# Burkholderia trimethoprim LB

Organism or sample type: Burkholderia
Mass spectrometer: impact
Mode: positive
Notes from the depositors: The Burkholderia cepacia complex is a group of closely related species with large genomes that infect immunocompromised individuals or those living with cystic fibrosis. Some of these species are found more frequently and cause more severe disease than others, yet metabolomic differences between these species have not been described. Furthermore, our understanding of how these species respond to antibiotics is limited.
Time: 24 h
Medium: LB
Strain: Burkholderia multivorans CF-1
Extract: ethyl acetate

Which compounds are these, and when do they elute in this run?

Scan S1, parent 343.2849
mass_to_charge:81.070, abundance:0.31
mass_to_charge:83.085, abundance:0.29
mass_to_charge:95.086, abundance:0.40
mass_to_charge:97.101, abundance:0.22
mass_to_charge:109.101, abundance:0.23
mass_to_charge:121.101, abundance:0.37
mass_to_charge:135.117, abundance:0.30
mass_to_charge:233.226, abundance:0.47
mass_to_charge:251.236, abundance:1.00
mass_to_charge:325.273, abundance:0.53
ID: [M+H]+ of MG 17:1, C20H38O4. It comes off at 14.22 min.
Annotated peaks: 81.070 C6H9+; 83.085 C6H11+; 95.086 C7H11+; 97.101 C7H13+; 109.101 C8H13+; 121.101 C9H13+; 135.117 C10H15+; 233.226 C17H29+ (loss of C3H10O4); 251.236 C17H31O+ (loss of C3H8O3); 325.273 C20H37O3+ (loss of H2O)

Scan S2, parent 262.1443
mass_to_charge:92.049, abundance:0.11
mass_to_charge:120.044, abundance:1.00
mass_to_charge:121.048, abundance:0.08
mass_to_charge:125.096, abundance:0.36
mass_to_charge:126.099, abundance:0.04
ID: The ion is C15H20NO3+. Likely class: Benzene and substituted derivatives. It comes off at 10.70 min.
Annotated peaks: 92.049 C6H6N+ (loss of C9H14O3); 120.044 C7H6NO+ (loss of C8H14O2); 125.096 C8H13O+ (loss of C7H7NO2)

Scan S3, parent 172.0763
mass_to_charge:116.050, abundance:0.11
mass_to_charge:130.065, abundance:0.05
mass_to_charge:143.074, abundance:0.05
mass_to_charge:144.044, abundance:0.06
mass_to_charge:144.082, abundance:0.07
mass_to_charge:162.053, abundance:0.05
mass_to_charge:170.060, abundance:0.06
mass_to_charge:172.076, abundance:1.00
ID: The ion is C11H10NO+. It comes off at 10.13 min.
Annotated peaks: 116.050 C8H6N+ (loss of C3H4O); 130.065 C9H8N+ (loss of C2H2O); 144.044 C9H6NO+ (loss of C2H4); 144.082 C10H10N+ (loss of CO); 172.076 C11H10NO+ precursor

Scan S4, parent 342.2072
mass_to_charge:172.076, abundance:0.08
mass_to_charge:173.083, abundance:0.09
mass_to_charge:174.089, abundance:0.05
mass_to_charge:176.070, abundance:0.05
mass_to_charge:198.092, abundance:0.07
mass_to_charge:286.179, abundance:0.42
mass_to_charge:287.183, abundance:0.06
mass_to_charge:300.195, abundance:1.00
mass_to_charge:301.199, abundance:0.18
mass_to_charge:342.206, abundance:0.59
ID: The ion is C21H28NO3+. Likely class: Quinolines and derivatives. It comes off at 12.47 min.
Annotated peaks: 172.076 C11H10NO+ (loss of C10H18O2); 176.070 C10H10NO2+ (loss of C11H18O); 198.092 C13H12NO+ (loss of C8H16O2); 286.179 C18H24NO2+ (loss of C3H4O); 300.195 C19H26NO2+ (loss of C2H2O); 342.206 C21H28NO3+ precursor

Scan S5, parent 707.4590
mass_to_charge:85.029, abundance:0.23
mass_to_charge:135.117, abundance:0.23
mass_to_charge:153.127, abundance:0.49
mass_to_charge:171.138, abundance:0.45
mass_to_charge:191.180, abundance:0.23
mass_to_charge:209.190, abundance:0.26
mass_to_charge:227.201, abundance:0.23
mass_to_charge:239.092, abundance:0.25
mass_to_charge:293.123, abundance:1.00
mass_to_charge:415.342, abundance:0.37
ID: C36H67O13+; most likely C36H66O13 as [M+H]+. No structure assigned. Likely class: Fatty Acyls. It comes off at 14.53 min.
Candidates for C36H66O13 [M+H]+, with the chance of each: CCCCCCCCCCCC(CC(=O)OC(CCCCCCC)CC(=O)O)OC1OC(C)C(O)C(O)C1OC1OC(C)C(O)C(O)C1O (in silico): 9%; CCCCCCCCCCCC(CC(=O)O)OC(=O)CC(CCCCCCC)OC1OC(C)C(O)C(O)C1OC1OC(C)C(O)C(O)C1O (in silico): 5%; none of these: 86%
Annotated peaks: 85.029 C4H5O2+; 135.117 C10H15+; 153.127 C10H17O+; 171.138 C10H19O2+; 191.180 C14H23+; 209.190 C14H25O+; 227.201 C14H27O2+; 239.092 C12H15O5+; 293.123 C12H21O8+; 415.342 C24H47O5+

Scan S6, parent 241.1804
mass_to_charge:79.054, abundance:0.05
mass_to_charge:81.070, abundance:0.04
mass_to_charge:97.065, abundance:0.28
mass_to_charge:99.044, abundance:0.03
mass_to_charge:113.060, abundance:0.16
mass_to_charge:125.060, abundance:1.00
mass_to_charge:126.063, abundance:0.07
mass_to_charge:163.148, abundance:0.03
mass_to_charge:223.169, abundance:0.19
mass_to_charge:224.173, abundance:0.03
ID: The ion is C14H25O3+. It comes off at 11.23 min.
Annotated peaks: 79.054 C6H7+ (loss of C8H18O3); 97.065 C6H9O+ (loss of C8H16O2); 113.060 C6H9O2+ (loss of C8H16O); 125.060 C7H9O2+ (loss of C7H16O); 223.169 C14H23O2+ (loss of H2O)

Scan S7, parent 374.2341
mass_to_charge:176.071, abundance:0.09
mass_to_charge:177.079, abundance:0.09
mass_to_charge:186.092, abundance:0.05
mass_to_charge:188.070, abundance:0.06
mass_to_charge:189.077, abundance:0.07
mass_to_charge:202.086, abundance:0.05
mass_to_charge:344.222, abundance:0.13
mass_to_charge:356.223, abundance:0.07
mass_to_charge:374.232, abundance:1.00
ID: The ion is C22H32NO4+. It comes off at 10.87 min.
Annotated peaks: 176.071 C10H10NO2+ (loss of C12H22O2); 177.079 C10H11NO2+•; 186.092 C12H12NO+ (loss of C10H20O3); 202.086 C12H12NO2+ (loss of C10H20O2); 344.222 C21H30NO3+ (loss of CH2O); 356.223 C22H30NO3+ (loss of H2O); 374.232 C22H32NO4+ precursor

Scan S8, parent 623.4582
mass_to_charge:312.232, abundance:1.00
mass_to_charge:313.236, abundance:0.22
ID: The ion is C42H59N2O2+. It comes off at 12.70 min.
Annotated peaks: 312.232 C21H30NO+

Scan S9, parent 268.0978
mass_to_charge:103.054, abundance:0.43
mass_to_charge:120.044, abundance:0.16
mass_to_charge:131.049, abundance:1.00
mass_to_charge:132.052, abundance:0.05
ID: C16H14NO3+; most likely C16H13NO3 as [M+H]+. No structure assigned. Likely class: Cinnamic acids and derivatives. It comes off at 9.41 min.
Candidates for C16H13NO3 [M+H]+, with the chance of each: 2-[[(E)-3-phenylprop-2-enoyl]amino]benzoic acid, O=C(C=Cc1ccccc1)Nc1ccccc1C(=O)O: 20%; none of these: 80%
Annotated peaks: 103.054 C8H7+ (loss of C8H7NO3); 120.044 C7H6NO+ (loss of C9H8O2); 131.049 C9H7O+ (loss of C7H7NO2)

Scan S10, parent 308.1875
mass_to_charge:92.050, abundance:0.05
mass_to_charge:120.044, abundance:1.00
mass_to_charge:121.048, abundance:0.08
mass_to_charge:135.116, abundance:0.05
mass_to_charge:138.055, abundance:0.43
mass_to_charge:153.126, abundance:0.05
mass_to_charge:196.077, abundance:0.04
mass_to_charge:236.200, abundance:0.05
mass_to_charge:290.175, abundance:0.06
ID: C17H26NO4+; most likely C17H25NO4 as [M+H]+. No structure assigned. Likely class: Benzene and substituted derivatives. It comes off at 10.31 min.
Candidates for C17H25NO4 [M+H]+, with the chance of each: O=C(CCCCCCCCCO)Nc1ccccc1C(=O)O (in silico): 15%; none of these: 85%
Annotated peaks: 92.050 C6H6N+; 120.044 C7H6NO+ (loss of C10H20O3); 135.116 C10H15+ (loss of C7H11NO4); 138.055 C7H8NO2+ (loss of C10H18O2); 153.126 C10H17O+ (loss of C7H9NO3); 236.200 C15H26NO+ (loss of C2O3); 290.175 C17H24NO3+ (loss of H2O)

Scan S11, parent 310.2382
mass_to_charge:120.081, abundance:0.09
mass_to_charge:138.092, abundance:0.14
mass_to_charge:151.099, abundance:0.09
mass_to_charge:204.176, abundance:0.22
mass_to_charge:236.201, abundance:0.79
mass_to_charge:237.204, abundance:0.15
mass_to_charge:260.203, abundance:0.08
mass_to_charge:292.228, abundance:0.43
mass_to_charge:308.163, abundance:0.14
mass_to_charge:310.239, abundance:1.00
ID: The ion is C18H32NO3+. It comes off at 10.15 min.
Annotated peaks: 120.081 C8H10N+ (loss of C10H22O3); 151.099 C9H13NO+•; 204.176 C14H22N+ (loss of C4H10O3); 236.201 C15H26NO+ (loss of C3H6O2); 292.228 C18H30NO2+ (loss of H2O); 310.239 C18H32NO3+ precursor

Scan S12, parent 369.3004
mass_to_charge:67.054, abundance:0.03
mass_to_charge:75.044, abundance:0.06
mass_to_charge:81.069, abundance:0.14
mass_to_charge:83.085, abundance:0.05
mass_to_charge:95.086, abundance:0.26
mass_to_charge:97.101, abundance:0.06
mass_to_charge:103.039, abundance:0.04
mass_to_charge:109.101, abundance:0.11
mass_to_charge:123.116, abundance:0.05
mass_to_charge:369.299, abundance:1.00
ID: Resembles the [M+H]+ spectrum of C18-HSL (CCCCCCCCCCCCCCCCCC(=O)NC1CCOC1=O, m/z 368.3159); the precursor differs by +O -HN. Ion C22H41O4+, neutral C22H40O4. The formula is firmer than the structure. It comes off at 14.03 min.
Annotated peaks: 67.054 C5H7+; 75.044 C3H7O2+; 81.069 C6H9+; 83.085 C6H11+; 95.086 C7H11+; 97.101 C7H13+; 103.039 C4H7O3+; 109.101 C8H13+; 123.116 C9H15+; 369.299 C22H41O4+ precursor

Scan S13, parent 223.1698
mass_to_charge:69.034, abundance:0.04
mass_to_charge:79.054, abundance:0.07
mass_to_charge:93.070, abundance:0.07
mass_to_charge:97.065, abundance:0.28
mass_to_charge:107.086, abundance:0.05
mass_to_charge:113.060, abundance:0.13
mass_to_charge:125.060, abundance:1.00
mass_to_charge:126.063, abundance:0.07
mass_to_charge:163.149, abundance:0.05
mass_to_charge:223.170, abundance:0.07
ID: The ion is C14H23O2+. It comes off at 11.23 min.
Annotated peaks: 69.034 C4H5O+ (loss of C10H18O); 79.054 C6H7+ (loss of C8H16O2); 93.070 C7H9+ (loss of C7H14O2); 97.065 C6H9O+ (loss of C8H14O); 107.086 C8H11+ (loss of C6H12O2); 113.060 C6H9O2+ (loss of C8H14); 125.060 C7H9O2+ (loss of C7H14); 163.149 C12H19+ (loss of C2H4O2); 223.170 C14H23O2+ precursor

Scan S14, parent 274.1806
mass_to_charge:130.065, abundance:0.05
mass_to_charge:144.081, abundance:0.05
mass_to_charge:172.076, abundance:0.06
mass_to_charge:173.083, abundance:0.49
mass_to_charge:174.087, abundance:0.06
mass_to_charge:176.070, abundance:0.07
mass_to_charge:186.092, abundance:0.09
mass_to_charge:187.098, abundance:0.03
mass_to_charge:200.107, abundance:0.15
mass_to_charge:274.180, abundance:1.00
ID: C17H24NO2+; most likely C17H23NO2 as [M+H]+. No structure assigned. Likely class: Quinolines and derivatives. It comes off at 9.86 min.
Candidates for C17H23NO2 [M+H]+, with the chance of each: CCCCCCCc1c(C)c(O)c2ccccc2[n+]1[O-] (in silico): 13%; 3-heptyl-1-hydroxy-2-methylquinolin-4-one, CCCCCCCc1c(C)n(O)c2ccccc2c1=O: 7%; 2-n-octyl-4-hydroxyquinoline N-oxide, CCCCCCCCc1cc(O)c2ccccc2[n+]1[O-]: 6%; none of these: 74%
Annotated peaks: 130.065 C9H8N+ (loss of C8H16O2); 144.081 C10H10N+ (loss of C7H14O2); 172.076 C11H10NO+ (loss of C6H14O); 173.083 C11H11NO+•; 176.070 C10H10NO2+ (loss of C7H14); 186.092 C12H12NO+ (loss of C5H12O); 200.107 C13H14NO+ (loss of C4H10O); 274.180 C17H24NO2+ precursor

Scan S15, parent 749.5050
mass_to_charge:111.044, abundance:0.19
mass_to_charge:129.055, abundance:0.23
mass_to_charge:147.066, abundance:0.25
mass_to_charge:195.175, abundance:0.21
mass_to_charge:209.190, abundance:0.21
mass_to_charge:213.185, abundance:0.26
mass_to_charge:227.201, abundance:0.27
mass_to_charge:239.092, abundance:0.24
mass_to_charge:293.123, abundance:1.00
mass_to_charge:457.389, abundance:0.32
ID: C39H73O13+; most likely C39H72O13 as [M+H]+. No structure assigned. Likely class: Fatty Acyls. It comes off at 16.61 min.
Candidates for C39H72O13 [M+H]+, with the chance of each: CCCCCCCCCCCC(CC(=O)OC(CCCCCCCCCC)CC(=O)O)OC1OC(C)C(O)C(O)C1OC1OC(C)C(O)C(O)C1O (in silico): 11%; CCCCCCCCCCCC(CC(=O)O)OC(=O)CC(CCCCCCCCCC)OC1OC(C)C(O)C(O)C1OC1OC(C)C(O)C(O)C1O (in silico): 6%; none of these: 83%
Annotated peaks: 111.044 C6H7O2+; 129.055 C6H9O3+; 147.066 C6H11O4+; 195.175 C13H23O+; 209.190 C14H25O+; 213.185 C13H25O2+; 227.201 C14H27O2+; 239.092 C12H15O5+; 293.123 C12H21O8+; 457.389 C27H53O5+

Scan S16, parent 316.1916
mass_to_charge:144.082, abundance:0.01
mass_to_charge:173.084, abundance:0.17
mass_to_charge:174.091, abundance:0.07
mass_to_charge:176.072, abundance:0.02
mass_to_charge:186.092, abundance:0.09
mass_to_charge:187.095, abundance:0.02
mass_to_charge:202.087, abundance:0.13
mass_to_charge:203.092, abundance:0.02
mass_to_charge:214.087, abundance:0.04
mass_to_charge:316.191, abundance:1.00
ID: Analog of HMHQ (CCCCCCCc1nc2ccccc2c(O)c1C); mass difference +58.0055, +C2H2O2. Formula C19H25NO3, [M+H]+. The link is tentative. It comes off at 9.42 min.
Annotated peaks: 144.082 C10H10N+ (loss of C9H16O3); 173.084 C11H11NO+•; 174.091 C11H12NO+ (loss of C8H14O2); 186.092 C12H12NO+ (loss of C7H14O2); 202.087 C12H12NO2+ (loss of C7H14O); 316.191 C19H26NO3+ precursor

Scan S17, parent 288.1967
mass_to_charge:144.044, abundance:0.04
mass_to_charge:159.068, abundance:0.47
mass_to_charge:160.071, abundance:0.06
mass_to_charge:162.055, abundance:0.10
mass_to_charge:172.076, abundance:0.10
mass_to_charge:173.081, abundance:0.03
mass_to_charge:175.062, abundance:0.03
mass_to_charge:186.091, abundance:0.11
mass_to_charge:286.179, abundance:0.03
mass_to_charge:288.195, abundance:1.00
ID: Level 3: related to the [M+H]+ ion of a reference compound, CCCCCCCCCc1c(C)c(O)c2ccccc2[n+]1[O-], with -CH2 (-14.0157 Da). Likely C18H25NO2, observed as [M+H]+. Probably one CH2 fewer (demethylated form or lower homolog); the site is not known. It comes off at 10.56 min.
Annotated peaks: 144.044 C9H6NO+ (loss of C9H20O); 159.068 C10H9NO+•; 162.055 C9H8NO2+ (loss of C9H18); 172.076 C11H10NO+ (loss of C7H16O); 186.091 C12H12NO+ (loss of C6H14O); 288.195 C18H26NO2+ precursor

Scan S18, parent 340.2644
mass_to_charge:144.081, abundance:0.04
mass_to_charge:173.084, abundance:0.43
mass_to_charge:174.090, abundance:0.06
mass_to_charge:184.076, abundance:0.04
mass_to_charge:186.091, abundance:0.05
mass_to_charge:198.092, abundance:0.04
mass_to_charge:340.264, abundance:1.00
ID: C23H34NO+; most likely C23H33NO as [M+H]+. No structure assigned. Likely class: Quinolines and derivatives. It comes off at 14.31 min.
Candidates for C23H33NO [M+H]+, with the chance of each: 1-methyl-2-[(Z)-tridec-3-enyl]quinolin-4-one, CCCCCCCCCC=CCCc1cc(=O)c2ccccc2n1C: 30%; CCCCCCCCCCC=CCc1[nH]c2ccccc2c(=O)c1C (in silico): 6%; 1-methyl-8-[(E)-tridec-2-enyl]quinolin-4-one, CCCCCCCCCCC=CCc1cccc2c(=O)ccn(C)c12: 5%; none of these: 59%
Annotated peaks: 144.081 C10H10N+ (loss of C13H24O); 173.084 C11H11NO+•; 184.076 C12H10NO+ (loss of C11H24); 186.091 C12H12NO+ (loss of C11H22); 198.092 C13H12NO+ (loss of C10H22); 340.264 C23H34NO+ precursor

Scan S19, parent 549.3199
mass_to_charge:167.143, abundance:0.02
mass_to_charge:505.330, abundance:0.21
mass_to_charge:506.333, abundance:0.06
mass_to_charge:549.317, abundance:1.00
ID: C32H46NaO6+; most likely C32H46O6 as [M+Na]+. No structure assigned. It comes off at 15.70 min.
Annotated peaks: 167.143 C11H19O+; 505.330 C31H46NaO4+ (loss of CO2); 549.317 C32H46NaO6+ precursor

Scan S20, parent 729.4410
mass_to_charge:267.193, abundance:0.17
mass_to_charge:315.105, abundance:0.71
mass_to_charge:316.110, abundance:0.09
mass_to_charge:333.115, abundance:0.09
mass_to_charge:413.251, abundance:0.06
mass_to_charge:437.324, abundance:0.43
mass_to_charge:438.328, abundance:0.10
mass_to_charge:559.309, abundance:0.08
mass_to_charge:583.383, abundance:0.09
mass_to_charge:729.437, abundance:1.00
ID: C36H66NaO13+; most likely C36H66O13 as [M+Na]+. No structure assigned. Likely class: Fatty Acyls. It comes off at 14.52 min.
Candidates for C36H66O13 [M+Na]+, with the chance of each: CCCCCCCCCCCC(CC(=O)OC(CCCCCCC)CC(=O)O)OC1OC(C)C(O)C(O)C1OC1OC(C)C(O)C(O)C1O (in silico): 19%; none of these: 81%
Annotated peaks: 267.193 C14H28NaO3+; 315.105 C12H20NaO8+; 333.115 C12H22NaO9+; 413.251 C20H38NaO7+; 437.324 C24H46NaO5+; 559.309 C26H48NaO11+ (loss of C10H18O2); 729.437 C36H66NaO13+ precursor

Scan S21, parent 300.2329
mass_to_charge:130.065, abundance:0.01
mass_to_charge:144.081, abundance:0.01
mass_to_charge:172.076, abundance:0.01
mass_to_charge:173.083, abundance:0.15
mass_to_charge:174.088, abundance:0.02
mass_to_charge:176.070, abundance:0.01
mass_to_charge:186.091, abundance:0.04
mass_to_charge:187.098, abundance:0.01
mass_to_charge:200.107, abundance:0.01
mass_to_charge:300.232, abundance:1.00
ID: C20H30NO+; most likely C20H29NO as [M+H]+. No structure assigned. Likely class: Quinolines and derivatives. It comes off at 12.37 min.
Candidates for C20H29NO [M+H]+, with the chance of each: 2-decyl-3-methyl-1H-quinolin-4-one, CCCCCCCCCCc1[nH]c2ccccc2c(=O)c1C (in silico): 19%; 2-Undecyl-4(1H)-quinolinone, CCCCCCCCCCCc1cc(=O)c2ccccc2[nH]1: 4%; CCCCCCCCCCc1cc(OC)c2ccccc2n1: 4%; 2-(6,7-dimethyloctyl)-3-methyl-1H-quinolin-4-one, Cc1c(CCCCCC(C)C(C)C)[nH]c2ccccc2c1=O: 4%; 1-methyl-2-n-decylquinolin-4(1h)-one, CCCCCCCCCCc1cc(=O)c2ccccc2n1C: 3%; none of these: 66%
Annotated peaks: 144.081 C10H10N+ (loss of C10H20O); 173.083 C11H11NO+•; 186.091 C12H12NO+ (loss of C8H18); 200.107 C13H14NO+ (loss of C7H16); 300.232 C20H30NO+ precursor

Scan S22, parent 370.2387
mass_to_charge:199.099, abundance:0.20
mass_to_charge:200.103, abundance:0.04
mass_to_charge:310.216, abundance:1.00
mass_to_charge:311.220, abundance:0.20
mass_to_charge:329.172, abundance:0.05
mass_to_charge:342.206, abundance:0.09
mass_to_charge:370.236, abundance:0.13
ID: The ion is C23H32NO3+. It comes off at 12.56 min.
Candidates for C23H31NO3 [M+H]+, with the chance of each: Norgestimate, C#CC1(OC(C)=O)CCC2C3CCC4=CC(=NO)CCC4C3CCC21CC: 13%; none of these: 87%
Annotated peaks: 199.099 C13H13NO+•; 310.216 C21H28NO+ (loss of C2H4O2); 342.206 C21H28NO3+ (loss of C2H4); 370.236 C23H32NO3+ precursor

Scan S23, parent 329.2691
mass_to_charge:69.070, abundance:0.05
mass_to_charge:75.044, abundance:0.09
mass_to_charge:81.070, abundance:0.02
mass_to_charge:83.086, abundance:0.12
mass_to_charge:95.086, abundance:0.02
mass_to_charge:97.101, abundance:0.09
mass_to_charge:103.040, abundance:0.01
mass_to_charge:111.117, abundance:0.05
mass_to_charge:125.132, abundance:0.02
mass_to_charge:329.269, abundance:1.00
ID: The ion is C19H37O4+. It comes off at 12.77 min.
Annotated peaks: 69.070 C5H9+; 75.044 C3H7O2+; 81.070 C6H9+; 83.086 C6H11+; 95.086 C7H11+; 97.101 C7H13+; 103.040 C4H7O3+; 111.117 C8H15+; 125.132 C9H17+; 329.269 C19H37O4+ precursor

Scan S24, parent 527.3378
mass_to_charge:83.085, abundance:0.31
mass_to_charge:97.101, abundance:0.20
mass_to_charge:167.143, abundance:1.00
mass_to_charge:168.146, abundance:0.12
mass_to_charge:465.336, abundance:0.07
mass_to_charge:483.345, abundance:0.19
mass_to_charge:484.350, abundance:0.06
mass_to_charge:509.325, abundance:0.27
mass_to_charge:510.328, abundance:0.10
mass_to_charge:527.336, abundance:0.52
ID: The ion is C32H47O6+. It comes off at 15.68 min.
Annotated peaks: 83.085 C6H11+; 97.101 C7H13+; 167.143 C11H19O+; 465.336 C31H45O3+ (loss of CH2O3); 483.345 C31H47O4+ (loss of CO2); 509.325 C32H45O5+ (loss of H2O); 527.336 C32H47O6+ precursor

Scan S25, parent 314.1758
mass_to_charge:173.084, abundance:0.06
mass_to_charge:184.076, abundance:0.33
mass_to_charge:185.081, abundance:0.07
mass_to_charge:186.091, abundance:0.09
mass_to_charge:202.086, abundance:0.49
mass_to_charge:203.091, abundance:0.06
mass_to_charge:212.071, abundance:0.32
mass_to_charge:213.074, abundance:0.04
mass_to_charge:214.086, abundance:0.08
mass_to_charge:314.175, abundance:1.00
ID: The ion is best explained as C19H24NO3+. It comes off at 9.70 min.
Annotated peaks: 173.084 C11H11NO+•; 184.076 C12H10NO+ (loss of C7H14O2); 186.091 C12H12NO+ (loss of C7H12O2); 202.086 C12H12NO2+ (loss of C7H12O); 212.071 C13H10NO2+ (loss of C6H14O); 214.086 C13H12NO2+ (loss of C6H12O); 314.175 C19H24NO3+ precursor

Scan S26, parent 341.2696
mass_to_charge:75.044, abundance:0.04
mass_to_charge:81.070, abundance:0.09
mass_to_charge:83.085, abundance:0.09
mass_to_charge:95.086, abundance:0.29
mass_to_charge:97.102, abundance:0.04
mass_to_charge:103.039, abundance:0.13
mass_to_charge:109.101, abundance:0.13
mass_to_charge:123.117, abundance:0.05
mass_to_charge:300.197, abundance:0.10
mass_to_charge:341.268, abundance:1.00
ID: The ion is C20H37O4+. It comes off at 12.61 min.
Candidates for C20H38O5 [M+H-H2O]+, with the chance of each: (2-formyloxy-3-hydroxypropyl) hexadecanoate, CCCCCCCCCCCCCCCC(=O)OCC(CO)OC=O: 7%; (3-formyloxy-2-hydroxypropyl) hexadecanoate, CCCCCCCCCCCCCCCC(=O)OCC(O)COC=O: 3%; none of these: 90%
Annotated peaks: 75.044 C3H7O2+; 81.070 C6H9+; 83.085 C6H11+; 95.086 C7H11+; 97.102 C7H13+; 103.039 C4H7O3+; 109.101 C8H13+; 123.117 C9H15+; 341.268 C20H37O4+ precursor

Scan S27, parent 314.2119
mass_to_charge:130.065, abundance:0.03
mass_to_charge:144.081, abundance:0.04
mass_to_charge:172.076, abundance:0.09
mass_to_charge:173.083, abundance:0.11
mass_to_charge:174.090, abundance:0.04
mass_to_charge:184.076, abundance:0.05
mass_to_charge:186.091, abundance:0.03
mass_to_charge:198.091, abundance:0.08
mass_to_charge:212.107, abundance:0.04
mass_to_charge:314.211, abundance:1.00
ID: Formula only (level 4): C20H27NO2, [M+H]+. It comes off at 11.65 min.
Annotated peaks: 130.065 C9H8N+ (loss of C11H20O2); 144.081 C10H10N+ (loss of C10H18O2); 172.076 C11H10NO+ (loss of C9H18O); 173.083 C11H11NO+•; 184.076 C12H10NO+ (loss of C8H18O); 186.091 C12H12NO+ (loss of C8H16O); 198.091 C13H12NO+ (loss of C7H16O); 212.107 C14H14NO+ (loss of C6H14O); 314.211 C20H28NO2+ precursor

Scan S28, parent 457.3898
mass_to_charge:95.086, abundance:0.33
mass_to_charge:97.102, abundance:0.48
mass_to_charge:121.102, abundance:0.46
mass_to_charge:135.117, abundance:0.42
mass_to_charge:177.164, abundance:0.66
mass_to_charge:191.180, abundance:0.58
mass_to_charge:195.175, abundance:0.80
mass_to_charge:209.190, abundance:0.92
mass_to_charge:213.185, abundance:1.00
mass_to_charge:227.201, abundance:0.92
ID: The ion is C27H53O5+. Likely class: Fatty Acyls. It comes off at 16.63 min.
Annotated peaks: 95.086 C7H11+; 97.102 C7H13+; 121.102 C9H13+; 135.117 C10H15+; 177.164 C13H21+; 191.180 C14H23+; 195.175 C13H23O+; 209.190 C14H25O+; 213.185 C13H25O2+; 227.201 C14H27O2+

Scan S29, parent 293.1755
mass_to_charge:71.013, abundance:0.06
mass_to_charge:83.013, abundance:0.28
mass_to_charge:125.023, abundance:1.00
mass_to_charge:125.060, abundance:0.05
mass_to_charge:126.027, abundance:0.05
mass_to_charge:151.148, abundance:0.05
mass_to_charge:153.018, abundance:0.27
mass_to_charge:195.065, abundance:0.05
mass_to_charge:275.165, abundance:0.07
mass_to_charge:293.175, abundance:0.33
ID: The ion is C17H25O4+. It comes off at 10.79 min.
Annotated peaks: 71.013 C3H3O2+; 83.013 C4H3O2+; 125.023 C6H5O3+ (loss of C11H20O); 125.060 C7H9O2+ (loss of C10H16O2); 151.148 C11H19+ (loss of C6H6O4); 153.018 C7H5O4+ (loss of C10H20); 195.065 C10H11O4+ (loss of C7H14); 275.165 C17H23O3+ (loss of H2O); 293.175 C17H25O4+ precursor

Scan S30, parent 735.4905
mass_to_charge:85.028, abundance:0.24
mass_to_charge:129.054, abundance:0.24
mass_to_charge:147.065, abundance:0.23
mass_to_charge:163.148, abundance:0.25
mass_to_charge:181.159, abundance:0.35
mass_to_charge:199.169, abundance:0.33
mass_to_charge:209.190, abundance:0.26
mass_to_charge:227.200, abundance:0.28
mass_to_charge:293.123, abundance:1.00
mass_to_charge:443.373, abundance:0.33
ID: C38H71O13+; most likely C38H70O13 as [M+H]+. No structure assigned. Likely class: Fatty Acyls. It comes off at 15.92 min.
Candidates for C38H70O13 [M+H]+, with the chance of each: CCCCCCCCCCCC(CC(=O)OC(CCCCCCCCC)CC(=O)O)OC1OC(C)C(O)C(O)C1OC1OC(C)C(O)C(O)C1O (in silico): 12%; CCCCCCCCCCCC(CC(=O)O)OC(=O)CC(CCCCCCCCC)OC1OC(C)C(O)C(O)C1OC1OC(C)C(O)C(O)C1O (in silico): 6%; none of these: 82%
Annotated peaks: 85.028 C4H5O2+; 129.054 C6H9O3+; 147.065 C6H11O4+; 163.148 C12H19+; 181.159 C12H21O+; 199.169 C12H23O2+; 209.190 C14H25O+; 227.200 C14H27O2+; 293.123 C12H21O8+; 443.373 C26H51O5+

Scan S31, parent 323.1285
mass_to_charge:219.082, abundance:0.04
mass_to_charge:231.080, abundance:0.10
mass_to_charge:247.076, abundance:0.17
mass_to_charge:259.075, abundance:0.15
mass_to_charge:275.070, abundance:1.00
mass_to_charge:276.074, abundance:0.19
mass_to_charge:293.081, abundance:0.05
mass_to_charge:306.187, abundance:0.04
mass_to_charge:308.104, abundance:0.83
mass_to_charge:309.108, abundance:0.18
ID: C20H19O4+; most likely C20H18O4 as [M+H]+. No structure assigned. Likely class: Benzene and substituted derivatives. It comes off at 9.89 min.
Candidates for C20H18O4 [M+H]+, with the chance of each: 4''-Deoxyterphenyllin, COc1cc(-c2ccccc2)c(OC)c(O)c1-c1ccc(O)cc1: 5%; 2,5-dimethoxy-3,6-diphenylbenzene-1,4-diol, COc1c(O)c(-c2ccccc2)c(OC)c(O)c1-c1ccccc1: 5%; 4,6-dimethoxy-2,5-diphenylbenzene-1,3-diol, COc1c(O)c(-c2ccccc2)c(O)c(OC)c1-c1ccccc1: 5%; 3-(4-hydroxyphenyl)-2,5-dimethoxy-6-phenylphenol, COc1cc(-c2ccc(O)cc2)c(OC)c(O)c1-c1ccccc1: 5%; none of these: 80%
Annotated peaks: 231.080 C17H11O+ (loss of C3H8O3); 247.076 C17H11O2+ (loss of C3H8O2); 259.075 C18H11O2+ (loss of C2H8O2); 275.070 C18H11O3+ (loss of C2H8O); 293.081 C18H13O4+ (loss of C2H6); 308.104 C19H16O4+•

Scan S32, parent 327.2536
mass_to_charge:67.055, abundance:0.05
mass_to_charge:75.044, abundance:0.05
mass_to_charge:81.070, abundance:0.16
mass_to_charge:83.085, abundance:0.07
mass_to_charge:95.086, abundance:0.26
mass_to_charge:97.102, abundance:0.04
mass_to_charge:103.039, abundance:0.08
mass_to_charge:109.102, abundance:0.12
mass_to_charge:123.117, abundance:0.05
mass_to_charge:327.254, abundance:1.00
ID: C19H35O4+; most likely C19H34O4 as [M+H]+. No structure assigned. It comes off at 11.77 min.
Annotated peaks: 67.055 C5H7+; 75.044 C3H7O2+; 81.070 C6H9+; 83.085 C6H11+; 95.086 C7H11+; 97.102 C7H13+; 103.039 C4H7O3+; 109.102 C8H13+; 123.117 C9H15+; 327.254 C19H35O4+ precursor

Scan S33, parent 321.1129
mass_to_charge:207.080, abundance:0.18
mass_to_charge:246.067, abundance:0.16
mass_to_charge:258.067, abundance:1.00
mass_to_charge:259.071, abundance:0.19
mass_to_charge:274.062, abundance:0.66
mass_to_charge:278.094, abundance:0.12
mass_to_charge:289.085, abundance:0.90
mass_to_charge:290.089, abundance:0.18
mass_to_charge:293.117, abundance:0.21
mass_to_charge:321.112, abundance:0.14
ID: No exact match. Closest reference: Terphenyllin, COc1cc(-c2ccc(O)cc2)c(OC)c(O)c1-c1ccc(O)cc1 ([M+H]+ 339.1227), shifted by -18.0106 (-H2O). Ion formula C20H17O4+. The link is tentative. It comes off at 10.84 min.
Annotated peaks: 207.080 C15H11O+ (loss of C5H6O3); 246.067 C17H10O2+•; 258.067 C18H10O2+•; 274.062 C18H10O3+•; 289.085 C19H13O3+ (loss of CH4O); 321.112 C20H17O4+ precursor

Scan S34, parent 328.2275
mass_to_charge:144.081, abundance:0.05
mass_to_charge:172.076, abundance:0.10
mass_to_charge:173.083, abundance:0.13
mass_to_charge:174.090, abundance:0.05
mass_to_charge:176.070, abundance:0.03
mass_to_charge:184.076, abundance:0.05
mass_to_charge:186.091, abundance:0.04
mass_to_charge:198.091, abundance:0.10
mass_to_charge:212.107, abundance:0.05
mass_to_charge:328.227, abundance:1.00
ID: Ion C21H30NO2+; neutral C21H29NO2, RDBE 8; structure open. It comes off at 12.44 min.
Annotated peaks: 144.081 C10H10N+ (loss of C11H20O2); 172.076 C11H10NO+ (loss of C10H20O); 173.083 C11H11NO+•; 176.070 C10H10NO2+ (loss of C11H20); 184.076 C12H10NO+ (loss of C9H20O); 186.091 C12H12NO+ (loss of C9H18O); 198.091 C13H12NO+ (loss of C8H18O); 212.107 C14H14NO+ (loss of C7H16O); 328.227 C21H30NO2+ precursor

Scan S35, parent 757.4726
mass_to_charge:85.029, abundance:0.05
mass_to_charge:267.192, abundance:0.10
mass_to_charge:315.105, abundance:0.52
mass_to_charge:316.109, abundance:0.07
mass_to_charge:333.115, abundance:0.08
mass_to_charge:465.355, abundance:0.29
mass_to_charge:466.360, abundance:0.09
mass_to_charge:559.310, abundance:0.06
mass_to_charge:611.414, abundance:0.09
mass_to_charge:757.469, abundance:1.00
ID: C38H70NaO13+; most likely C38H70O13 as [M+Na]+. No structure assigned. Likely class: Fatty Acyls. It comes off at 15.94 min.
Candidates for C38H70O13 [M+Na]+, with the chance of each: CCCCCCCCCCCC(CC(=O)OC(CCCCCCCCC)CC(=O)O)OC1OC(C)C(O)C(O)C1OC1OC(C)C(O)C(O)C1O (in silico): 21%; none of these: 79%
Annotated peaks: 85.029 C4H5O2+; 267.192 C14H28NaO3+; 315.105 C12H20NaO8+; 333.115 C12H22NaO9+; 465.355 C26H50NaO5+; 611.414 C32H60NaO9+ (loss of C6H10O4); 757.469 C38H70NaO13+ precursor

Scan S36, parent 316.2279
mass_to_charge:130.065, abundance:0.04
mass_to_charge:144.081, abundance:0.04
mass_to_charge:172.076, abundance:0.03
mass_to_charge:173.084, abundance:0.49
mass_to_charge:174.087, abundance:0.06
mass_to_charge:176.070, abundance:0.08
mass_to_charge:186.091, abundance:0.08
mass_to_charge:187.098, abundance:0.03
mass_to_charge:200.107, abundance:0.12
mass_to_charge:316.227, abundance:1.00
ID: C20H30NO2+; most likely C20H29NO2 as [M+H]+. No structure assigned. Likely class: Quinolines and derivatives. It comes off at 12.32 min.
Candidates for C20H29NO2 [M+H]+, with the chance of each: 2-decyl-1-hydroxy-3-methylquinolin-4-one, CCCCCCCCCCc1c(C)c(=O)c2ccccc2n1O: 16%; 3-decyl-1-hydroxy-2-methylquinolin-4-one, CCCCCCCCCCc1c(C)n(O)c2ccccc2c1=O: 7%; 1-methoxy-3-methyl-2-nonylquinolin-4-one, CCCCCCCCCc1c(C)c(=O)c2ccccc2n1OC: 6%; none of these: 71%
Annotated peaks: 130.065 C9H8N+ (loss of C11H22O2); 144.081 C10H10N+ (loss of C10H20O2); 172.076 C11H10NO+ (loss of C9H20O); 173.084 C11H11NO+•; 176.070 C10H10NO2+ (loss of C10H20); 186.091 C12H12NO+ (loss of C8H18O); 200.107 C13H14NO+ (loss of C7H16O); 316.227 C20H30NO2+ precursor
